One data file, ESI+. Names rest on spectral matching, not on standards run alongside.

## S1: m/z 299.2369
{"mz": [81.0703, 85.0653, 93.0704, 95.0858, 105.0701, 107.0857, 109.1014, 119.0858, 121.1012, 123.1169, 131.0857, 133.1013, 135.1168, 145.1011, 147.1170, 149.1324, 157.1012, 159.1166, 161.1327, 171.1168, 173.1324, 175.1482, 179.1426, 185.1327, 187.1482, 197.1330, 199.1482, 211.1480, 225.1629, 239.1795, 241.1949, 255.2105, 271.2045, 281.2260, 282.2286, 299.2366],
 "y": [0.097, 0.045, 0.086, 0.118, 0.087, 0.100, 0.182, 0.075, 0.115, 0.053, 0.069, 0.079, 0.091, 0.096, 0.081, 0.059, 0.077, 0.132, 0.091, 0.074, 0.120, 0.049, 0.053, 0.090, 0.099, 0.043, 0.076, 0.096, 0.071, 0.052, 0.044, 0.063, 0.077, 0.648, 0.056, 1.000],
 "annotation": ["C6H9+", "C5H9O+", "C7H9+", "C7H11+", "C8H9+ loss of C13H22O", "C8H11+ loss of C13H20O", "C8H13+ loss of C13H18O", "C9H11+ loss of C12H20O", "C9H13+ loss of C12H18O", "C9H15+ loss of C12H16O", "C10H11+ loss of C11H20O", "C10H13+ loss of C11H18O", "C10H15+ loss of C11H16O", "C11H13+ loss of C10H18O", "C11H15+ loss of C10H16O", "C11H17+ loss of C10H14O", "C12H13+ loss of C9H18O", "C12H15+ loss of C9H16O", "C12H17+ loss of C9H14O", "C13H15+ loss of C8H16O", "C13H17+ loss of C8H14O", "C13H19+ loss of C8H12O", "C12H19O+ loss of C9H12", "C14H17+ loss of C7H14O", "C14H19+ loss of C7H12O", "C15H17+ loss of C6H14O", "C15H19+ loss of C6H12O", "C16H19+ loss of C5H12O", "", "C18H23+ loss of C3H8O", "C18H25+ loss of C3H6O", "C19H27+ loss of C2H4O", "", "C21H29+ loss of H2O", "", "C21H31O+ (precursor)"]}
Assignment: The ion is C21H31O+. Likely class: Steroids and steroid derivatives. Confidence 1.00. Retention 198 s.
Possible structures (probability): 5beta-pregnan-3,20-dione, CC(=O)C1CCC2C3CCC4CC(=O)CCC4(C)C3CCC12C as [M+H-H2O]+ 28%; CC(=O)C1CCC2C3C=CC4=CCCCC4(C)C3CCC12C as [M+H]+ 11%; none of these 61%

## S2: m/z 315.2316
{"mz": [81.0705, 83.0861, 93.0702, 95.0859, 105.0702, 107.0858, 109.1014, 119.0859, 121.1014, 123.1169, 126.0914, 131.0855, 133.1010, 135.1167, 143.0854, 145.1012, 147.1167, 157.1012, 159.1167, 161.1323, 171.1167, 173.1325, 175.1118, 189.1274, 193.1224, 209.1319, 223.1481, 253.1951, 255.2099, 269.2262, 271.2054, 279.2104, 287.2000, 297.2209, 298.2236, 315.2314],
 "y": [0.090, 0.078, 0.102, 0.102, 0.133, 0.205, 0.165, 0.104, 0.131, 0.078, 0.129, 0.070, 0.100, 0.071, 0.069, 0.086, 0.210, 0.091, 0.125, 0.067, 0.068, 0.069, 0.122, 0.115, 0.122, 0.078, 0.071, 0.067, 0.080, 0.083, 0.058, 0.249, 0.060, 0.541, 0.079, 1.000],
 "annotation": ["C6H9+", "C6H11+", "C7H9+", "C7H11+", "C8H9+", "C8H11+", "C8H13+", "C9H11+ loss of C12H20O2", "C9H13+ loss of C12H18O2", "C9H15+ loss of C12H16O2", "", "C10H11+ loss of C11H20O2", "C10H13+ loss of C11H18O2", "C10H15+ loss of C11H16O2", "C11H11+ loss of C10H20O2", "C11H13+ loss of C10H18O2", "C11H15+ loss of C10H16O2", "C12H13+ loss of C9H18O2", "C12H15+ loss of C9H16O2", "C12H17+ loss of C9H14O2", "C13H15+ loss of C8H16O2", "C13H17+ loss of C8H14O2", "C12H15O+ loss of C9H16O", "C13H17O+ loss of C8H14O", "C12H17O2+ loss of C9H14", "", "", "C19H25+ loss of C2H6O2", "", "C20H29+ loss of CH2O2", "C19H27O+ loss of C2H4O", "C21H27+ loss of 2 H2O", "C19H27O2+ loss of C2H4", "C21H29O+ loss of H2O", "", "C21H31O2+ (precursor)"]}
Assignment: The ion is C21H31O2+. Confidence 1.00. Retention 199 s.

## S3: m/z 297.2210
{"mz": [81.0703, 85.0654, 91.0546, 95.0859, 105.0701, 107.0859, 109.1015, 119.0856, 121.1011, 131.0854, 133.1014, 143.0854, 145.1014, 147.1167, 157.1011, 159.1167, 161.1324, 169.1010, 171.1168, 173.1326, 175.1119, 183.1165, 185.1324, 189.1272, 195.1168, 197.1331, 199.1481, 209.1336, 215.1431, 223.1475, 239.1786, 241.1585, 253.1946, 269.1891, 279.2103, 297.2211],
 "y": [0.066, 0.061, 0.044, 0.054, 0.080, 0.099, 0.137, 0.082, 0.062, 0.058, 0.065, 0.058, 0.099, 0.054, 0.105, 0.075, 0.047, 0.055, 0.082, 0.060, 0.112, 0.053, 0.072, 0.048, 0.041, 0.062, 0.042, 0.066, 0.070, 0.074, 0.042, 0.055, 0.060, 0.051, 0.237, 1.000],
 "annotation": ["C6H9+", "C5H9O+", "C7H7+", "C7H11+", "C8H9+ loss of C13H20O", "C8H11+ loss of C13H18O", "C8H13+ loss of C13H16O", "C9H11+ loss of C12H18O", "C9H13+ loss of C12H16O", "C10H11+ loss of C11H18O", "C10H13+ loss of C11H16O", "C11H11+ loss of C10H18O", "C11H13+ loss of C10H16O", "C11H15+ loss of C10H14O", "C12H13+ loss of C9H16O", "C12H15+ loss of C9H14O", "C12H17+ loss of C9H12O", "C13H13+ loss of C8H16O", "C13H15+ loss of C8H14O", "C13H17+ loss of C8H12O", "C12H15O+ loss of C9H14", "C14H15+ loss of C7H14O", "C14H17+ loss of C7H12O", "C13H17O+ loss of C8H12", "C15H15+ loss of C6H14O", "C15H17+ loss of C6H12O", "C15H19+ loss of C6H10O", "C16H17+ loss of C5H12O", "C15H19O+ loss of C6H10", "C17H19+ loss of C4H10O", "", "C17H21O+ loss of C4H8", "C19H25+ loss of C2H4O", "", "C21H27+ loss of H2O", "C21H29O+ (precursor)"]}
Assignment: The ion is C21H29O+. Likely class: Steroids and steroid derivatives. Confidence 0.99. Retention 199 s.

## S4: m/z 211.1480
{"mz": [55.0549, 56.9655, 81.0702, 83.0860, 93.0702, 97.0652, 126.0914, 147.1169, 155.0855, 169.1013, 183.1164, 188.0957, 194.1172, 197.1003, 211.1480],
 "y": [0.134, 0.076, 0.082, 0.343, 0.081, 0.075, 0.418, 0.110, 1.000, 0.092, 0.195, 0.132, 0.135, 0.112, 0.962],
 "annotation": ["C4H7+ loss of C12H12", "", "C6H9+ loss of C10H10", "C6H11+ loss of C10H8", "C7H9+ loss of C9H10", "", "", "C11H15+ loss of C5H4", "C12H11+ loss of C4H8", "C13H13+ loss of C3H6", "C14H15+ loss of C2H4", "", "", "", "C16H19+ (precursor)"]}
Assignment: The ion is C16H19+. Possibly formed in the source. Confidence 0.94. Retention 200 s.

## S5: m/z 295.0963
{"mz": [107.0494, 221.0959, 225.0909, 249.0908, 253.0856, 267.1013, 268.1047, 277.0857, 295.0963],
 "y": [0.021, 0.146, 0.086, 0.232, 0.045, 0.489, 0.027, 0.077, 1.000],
 "annotation": ["C7H7O+ loss of C11H8O3", "C16H13O+ loss of C2H2O3", "C15H13O2+ loss of C3H2O2", "C17H13O2+ loss of CH2O2", "C16H13O3+ loss of C2H2O", "C17H15O3+ loss of CO", "", "C18H13O3+ loss of H2O", "C18H15O4+ (precursor)"]}
Assignment: The ion is C18H15O4+. Confidence 1.00. Retention 202 s.

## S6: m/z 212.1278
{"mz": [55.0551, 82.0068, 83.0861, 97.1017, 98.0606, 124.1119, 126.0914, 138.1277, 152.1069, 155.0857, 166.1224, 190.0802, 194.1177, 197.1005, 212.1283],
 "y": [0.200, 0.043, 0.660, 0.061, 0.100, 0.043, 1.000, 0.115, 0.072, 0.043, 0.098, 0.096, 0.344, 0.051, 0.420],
 "annotation": ["C4H7+ loss of C7H11NO3", "", "C6H11+ loss of C5H7NO3", "C7H13+ loss of C4H5NO3", "C5H8NO+ loss of C6H10O2", "C8H14N+ loss of C3H4O3", "C7H12NO+ loss of C4H6O2", "C9H16N+ loss of C2H2O3", "C9H14NO+ loss of C2H4O2", "", "C10H16NO+ loss of CH2O2", "", "C11H16NO2+ loss of H2O", "", "C11H18NO3+ (precursor)"]}
Assignment: Ion C11H18NO3+, likely [M+H]+ of C11H17NO3; structure open. Confidence 0.84. Retention 202 s.

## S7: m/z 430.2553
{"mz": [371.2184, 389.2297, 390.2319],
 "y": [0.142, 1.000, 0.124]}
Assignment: Unassigned. Retention 203 s.

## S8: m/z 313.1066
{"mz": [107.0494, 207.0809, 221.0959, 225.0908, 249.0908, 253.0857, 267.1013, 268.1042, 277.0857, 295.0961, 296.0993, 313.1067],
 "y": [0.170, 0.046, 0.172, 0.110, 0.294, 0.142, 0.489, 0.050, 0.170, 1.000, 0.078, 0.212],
 "annotation": ["C7H7O+", "C15H11O+ loss of C3H6O4", "C16H13O+ loss of C2H4O4", "C15H13O2+ loss of C3H4O3", "C17H13O2+ loss of CH2O2 + H2O", "C16H13O3+ loss of C2H4O2", "C17H15O3+ loss of CH2O2", "", "C18H13O3+ loss of 2 H2O", "C18H15O4+ loss of H2O", "", "C18H17O5+ (precursor)"]}
Assignment: Ion C18H17O5+, likely [M+H]+ of C18H16O5; structure open. Confidence 0.88. Retention 204 s.

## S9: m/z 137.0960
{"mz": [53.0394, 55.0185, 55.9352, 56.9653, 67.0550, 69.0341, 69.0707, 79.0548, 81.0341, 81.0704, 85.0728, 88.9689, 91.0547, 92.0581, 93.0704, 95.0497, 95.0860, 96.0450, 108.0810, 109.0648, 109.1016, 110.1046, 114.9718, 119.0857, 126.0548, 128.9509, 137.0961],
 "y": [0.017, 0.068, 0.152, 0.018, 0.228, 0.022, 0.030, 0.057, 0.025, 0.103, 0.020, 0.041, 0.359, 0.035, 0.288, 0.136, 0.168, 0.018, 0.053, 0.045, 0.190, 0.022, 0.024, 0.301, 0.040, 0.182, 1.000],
 "annotation": ["C4H5+ loss of C5H8O", "C3H3O+ loss of C6H10", "", "", "C5H7+ loss of C4H6O", "C4H5O+ loss of C5H8", "C5H9+ loss of C4H4O", "C6H7+ loss of C3H6O", "C5H5O+ loss of C4H8", "C6H9+ loss of C3H4O", "", "", "C7H7+ loss of C2H6O", "", "C7H9+ loss of C2H4O", "C6H7O+ loss of C3H6", "C7H11+ loss of C2H2O", "", "", "C7H9O+ loss of C2H4", "C8H13+ loss of CO", "", "", "C9H11+ loss of H2O", "", "", "C9H13O+ (precursor)"]}
Assignment: The ion is C9H13O+. Confidence 1.00. Retention 204 s.

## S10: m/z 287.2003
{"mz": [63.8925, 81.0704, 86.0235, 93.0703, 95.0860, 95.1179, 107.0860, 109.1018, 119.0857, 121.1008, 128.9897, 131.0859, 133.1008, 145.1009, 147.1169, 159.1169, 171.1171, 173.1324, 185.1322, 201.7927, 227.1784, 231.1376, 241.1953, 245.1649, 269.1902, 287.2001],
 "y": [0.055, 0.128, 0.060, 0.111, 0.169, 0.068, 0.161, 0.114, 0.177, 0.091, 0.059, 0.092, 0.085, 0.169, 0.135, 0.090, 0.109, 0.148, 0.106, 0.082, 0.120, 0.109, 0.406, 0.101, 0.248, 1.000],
 "annotation": ["", "C6H9+", "", "C7H9+ loss of C12H18O2", "C7H11+ loss of C12H16O2", "", "C8H11+ loss of C11H16O2", "C8H13+ loss of C11H14O2", "C9H11+ loss of C10H16O2", "C9H13+ loss of C10H14O2", "", "C10H11+ loss of C9H16O2", "C10H13+ loss of C9H14O2", "C11H13+ loss of C8H14O2", "C11H15+ loss of C8H12O2", "C12H15+ loss of C7H12O2", "C13H15+ loss of C6H12O2", "C13H17+ loss of C6H10O2", "C14H17+ loss of C5H10O2", "", "", "C15H19O2+ loss of C4H8", "C18H25+ loss of CH2O2", "", "C19H25O+ loss of H2O", "C19H27O2+ (precursor)"]}
Assignment: The ion is C19H27O2+. Confidence 1.00. Retention 206 s.

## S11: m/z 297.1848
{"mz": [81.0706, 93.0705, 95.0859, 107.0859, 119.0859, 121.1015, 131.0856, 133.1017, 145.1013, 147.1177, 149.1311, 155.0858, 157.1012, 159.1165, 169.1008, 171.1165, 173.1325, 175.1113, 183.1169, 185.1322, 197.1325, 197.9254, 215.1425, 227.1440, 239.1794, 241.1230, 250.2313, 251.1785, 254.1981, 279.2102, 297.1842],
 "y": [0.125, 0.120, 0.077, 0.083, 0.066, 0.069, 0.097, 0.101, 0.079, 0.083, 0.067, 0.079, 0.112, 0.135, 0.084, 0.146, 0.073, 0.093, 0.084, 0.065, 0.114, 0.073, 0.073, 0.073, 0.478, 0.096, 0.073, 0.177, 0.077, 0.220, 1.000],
 "annotation": ["C6H9+", "C7H9+", "C7H11+", "C8H11+ loss of C12H14O2", "C9H11+ loss of C11H14O2", "C9H13+ loss of C11H12O2", "C10H11+ loss of C10H14O2", "C10H13+ loss of C10H12O2", "C11H13+ loss of C9H12O2", "C11H15+ loss of C9H10O2", "", "C12H11+ loss of C8H14O2", "C12H13+ loss of C8H12O2", "C12H15+ loss of C8H10O2", "C13H13+ loss of C7H12O2", "C13H15+ loss of C7H10O2", "C13H17+ loss of C7H8O2", "C12H15O+ loss of C8H10O", "C14H15+ loss of C6H10O2", "C14H17+ loss of C6H8O2", "C15H17+ loss of C5H8O2", "", "C15H19O+ loss of C5H6O", "C16H19O+ loss of C4H6O", "C18H23+ loss of C2H2O2", "C16H17O2+ loss of C4H8", "", "", "", "", "C20H25O2+ (precursor)"]}
Assignment: The ion is C20H25O2+. Confidence 0.99. Retention 208 s.

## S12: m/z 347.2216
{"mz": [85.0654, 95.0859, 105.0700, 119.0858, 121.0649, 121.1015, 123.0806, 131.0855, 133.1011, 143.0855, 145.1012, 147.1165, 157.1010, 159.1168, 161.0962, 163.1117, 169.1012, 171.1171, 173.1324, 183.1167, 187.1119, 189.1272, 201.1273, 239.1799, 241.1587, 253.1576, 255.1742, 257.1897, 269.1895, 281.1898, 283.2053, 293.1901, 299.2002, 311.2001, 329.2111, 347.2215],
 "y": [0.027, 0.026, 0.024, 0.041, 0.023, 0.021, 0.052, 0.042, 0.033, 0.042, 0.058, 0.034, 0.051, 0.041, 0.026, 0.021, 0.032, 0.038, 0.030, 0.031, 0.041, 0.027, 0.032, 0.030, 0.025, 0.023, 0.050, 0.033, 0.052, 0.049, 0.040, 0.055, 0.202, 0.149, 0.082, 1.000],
 "annotation": ["C5H9O+", "C7H11+", "C8H9+", "C9H11+", "C8H9O+", "C9H13+", "C8H11O+", "C10H11+", "C10H13+", "C11H11+", "C11H13+", "C11H15+", "C12H13+ loss of C9H18O4", "C12H15+ loss of C9H16O4", "C11H13O+ loss of C10H18O3", "C11H15O+ loss of C10H16O3", "C13H13+ loss of C8H18O4", "C13H15+ loss of C8H16O4", "C13H17+ loss of C8H14O4", "C14H15+ loss of C7H16O4", "C13H15O+ loss of C8H16O3", "C13H17O+ loss of C8H14O3", "C14H17O+ loss of C7H14O3", "C18H23+ loss of C3H8O4", "C17H21O+ loss of C4H10O3", "", "C18H23O+ loss of C3H8O3", "C18H25O+ loss of C3H6O3", "C19H25O+ loss of C2H6O3", "C20H25O+ loss of CH6O3", "C20H27O+ loss of CH2O2 + H2O", "C21H25O+ loss of 3 H2O", "C20H27O2+ loss of CH4O2", "C21H27O2+ loss of 2 H2O", "C21H29O3+ loss of H2O", "C21H31O4+ (precursor)"]}
Assignment: The ion is C21H31O4+. Confidence 0.99. Retention 209 s.

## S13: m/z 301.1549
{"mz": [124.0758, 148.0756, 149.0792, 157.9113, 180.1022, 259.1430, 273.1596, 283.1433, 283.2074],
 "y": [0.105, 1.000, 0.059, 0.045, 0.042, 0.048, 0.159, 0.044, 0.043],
 "annotation": ["C7H10NO+ loss of C10H11NO2", "C9H10NO+ loss of C8H11NO2", "", "", "C10H14NO2+ loss of C7H7NO", "", "C16H21N2O2+ loss of CO", "", ""]}
Assignment: The ion is C17H21N2O3+. Confidence 1.00. Retention 211 s.

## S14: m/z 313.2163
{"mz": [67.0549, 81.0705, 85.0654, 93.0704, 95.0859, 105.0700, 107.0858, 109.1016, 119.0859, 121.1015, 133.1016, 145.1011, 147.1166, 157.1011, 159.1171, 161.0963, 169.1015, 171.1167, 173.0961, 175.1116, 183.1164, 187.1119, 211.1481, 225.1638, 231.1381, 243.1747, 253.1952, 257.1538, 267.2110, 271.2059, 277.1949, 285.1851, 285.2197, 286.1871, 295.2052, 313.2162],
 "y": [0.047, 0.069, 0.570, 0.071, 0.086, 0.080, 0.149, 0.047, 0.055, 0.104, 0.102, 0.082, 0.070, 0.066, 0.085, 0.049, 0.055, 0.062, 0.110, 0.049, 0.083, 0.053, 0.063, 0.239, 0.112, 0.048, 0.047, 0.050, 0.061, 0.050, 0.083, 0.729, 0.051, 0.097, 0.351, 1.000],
 "annotation": ["C5H7+", "C6H9+", "C5H9O+", "C7H9+", "C7H11+", "C8H9+", "C8H11+", "C8H13+", "C9H11+ loss of C12H18O2", "C9H13+ loss of C12H16O2", "C10H13+ loss of C11H16O2", "C11H13+ loss of C10H16O2", "C11H15+ loss of C10H14O2", "C12H13+ loss of C9H16O2", "C12H15+ loss of C9H14O2", "C11H13O+ loss of C10H16O", "C13H13+ loss of C8H16O2", "C13H15+ loss of C8H14O2", "C12H13O+ loss of C9H16O", "C12H15O+ loss of C9H14O", "C14H15+ loss of C7H14O2", "C13H15O+ loss of C8H14O", "C16H19+ loss of C5H10O2", "C17H21+ loss of C4H8O2", "C15H19O2+ loss of C6H10", "C17H23O+ loss of C4H6O", "C19H25+ loss of C2H4O2", "C17H21O2+ loss of C4H8", "C20H27+ loss of CH2O2", "C19H27O+ loss of C2H2O", "C21H25+ loss of 2 H2O", "C19H25O2+ loss of C2H4", "", "", "C21H27O+ loss of H2O", "C21H29O2+ (precursor)"]}
Assignment: The ion is C21H29O2+. Likely class: Steroids and steroid derivatives. Confidence 1.00. Retention 214 s.

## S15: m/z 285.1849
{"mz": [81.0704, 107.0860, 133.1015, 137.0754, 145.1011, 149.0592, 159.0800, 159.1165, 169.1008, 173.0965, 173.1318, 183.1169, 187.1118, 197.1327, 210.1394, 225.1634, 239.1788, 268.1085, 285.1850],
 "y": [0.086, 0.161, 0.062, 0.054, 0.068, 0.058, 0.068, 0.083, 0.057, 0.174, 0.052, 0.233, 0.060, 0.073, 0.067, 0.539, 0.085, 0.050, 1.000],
 "annotation": ["C6H9+", "C8H11+ loss of C11H14O2", "C10H13+ loss of C9H12O2", "", "C11H13+ loss of C8H12O2", "C9H9O2+ loss of C10H16", "C11H11O+ loss of C8H14O", "C12H15+ loss of C7H10O2", "C13H13+ loss of C6H12O2", "C12H13O+ loss of C7H12O", "C13H17+ loss of C6H8O2", "C14H15+ loss of C5H10O2", "C13H15O+ loss of C6H10O", "C15H17+ loss of C4H8O2", "", "C17H21+ loss of C2H4O2", "C18H23+ loss of CH2O2", "", "C19H25O2+ (precursor)"]}
Assignment: The ion is C19H25O2+. Confidence 1.00. Retention 214 s.

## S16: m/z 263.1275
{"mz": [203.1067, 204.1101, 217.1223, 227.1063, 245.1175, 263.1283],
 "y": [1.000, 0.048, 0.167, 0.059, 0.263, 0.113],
 "annotation": ["C13H15O2+ loss of C2H4O2", "", "C14H17O2+ loss of CH2O2", "C15H15O2+ loss of 2 H2O", "C15H17O3+ loss of H2O", "C15H19O4+ (precursor)"]}
Assignment: Ion C15H19O4+, likely [M+H]+ of C15H18O4; structure open. Confidence 0.71. Retention 216 s.
Possible structures for C15H18O4 [M+H]+ (probability): CC(=CCC1=CC(=O)C(C)=C(C)C1=O)CCC(=O)O 9%; Cc1c(O)cc(C=CC2(C)CCC(=O)O2)c(O)c1C 8%; none of these 83%

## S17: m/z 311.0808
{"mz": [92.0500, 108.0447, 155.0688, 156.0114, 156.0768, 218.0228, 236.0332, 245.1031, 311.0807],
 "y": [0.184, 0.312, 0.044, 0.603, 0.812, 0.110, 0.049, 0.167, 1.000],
 "annotation": ["C6H6N+", "C6H6NO+", "", "C6H6NO2S+ loss of C6H9N3O2", "C6H10N3O2+ loss of C6H5NO2S", "C6H8N3O4S+ loss of C6H7N", "", "C12H13N4O2+ loss of H2O2S", "C12H15N4O4S+ (precursor)"]}
Assignment: C12H14N4O4S, seen as [M+H]+. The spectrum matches Sulfadimethoxine, COc1cc(NS(=O)(=O)c2ccc(N)cc2)nc(OC)n1 (MSI level 2). Could also be Sulfadoxine (COc1ncnc(NS(=O)(=O)c2ccc(N)cc2)c1OC). Belongs to Benzene and substituted derivatives. Retention 217 s.

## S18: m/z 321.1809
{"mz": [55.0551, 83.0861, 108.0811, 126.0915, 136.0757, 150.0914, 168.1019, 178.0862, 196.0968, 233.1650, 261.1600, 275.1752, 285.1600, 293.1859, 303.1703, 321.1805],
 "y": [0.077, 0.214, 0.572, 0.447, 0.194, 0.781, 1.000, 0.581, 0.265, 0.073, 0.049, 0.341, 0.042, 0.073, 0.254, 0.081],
 "annotation": ["C4H7+", "C6H11+", "C7H10N+", "C7H12NO+ loss of C10H13NO3", "C8H10NO+ loss of C9H15NO3", "C9H12NO+ loss of C8H13NO3", "C9H14NO2+ loss of C8H11NO2", "C10H12NO2+ loss of C7H13NO2", "C10H14NO3+ loss of C7H11NO", "C14H21N2O+ loss of C3H4O3", "C15H21N2O2+ loss of C2H4O2", "C16H23N2O2+ loss of CH2O2", "C17H21N2O2+ loss of 2 H2O", "C16H25N2O3+ loss of CO", "C17H23N2O3+ loss of H2O", "C17H25N2O4+ (precursor)"]}
Assignment: Ion C17H25N2O4+, likely [M+H]+ of C17H24N2O4; structure open. Confidence 0.92. Retention 219 s.

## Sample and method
Species: Rattus norvegicus
Instrument: Q Exactive
Run details: method: C18 reverse phase, positive mode, Q Exactive; strain: Sprague Dawley; sleep: sleep deprivation; material: feces; extract: methanol-water methanol-water (1:1); latitude and longitude as deposited: 42.06 N, 87.67 W; time: time point 3; treatment: prebiotic diet (GOS and polydextrose)
Study: ONR Primary - Stool and Plasma
